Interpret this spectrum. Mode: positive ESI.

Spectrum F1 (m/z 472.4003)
MAIN PEAKS (20-100%): 85.029 [C4H5O2+] 413.266 472.400 [C27H54NO5+ (precursor)] | OTHER PEAKS (0-20%): 144.103 255.160 325.242 339.254 395.319 414.266 431.276
ID: Fragments are those of a acylcarnitine. Mass fits CAR 20:0;O, C27H53NO5, as [M+H]+. The places of the oxygens and of any double bond are not determined. Elutes at 371 s.

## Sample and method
Organism: Acinonyx jubatus
Mass spectrometer: maXis
Sample metadata: treatment: original diet (Special Beef); method: C18 positive ESI maXis; health: healthy; material: feces
Project: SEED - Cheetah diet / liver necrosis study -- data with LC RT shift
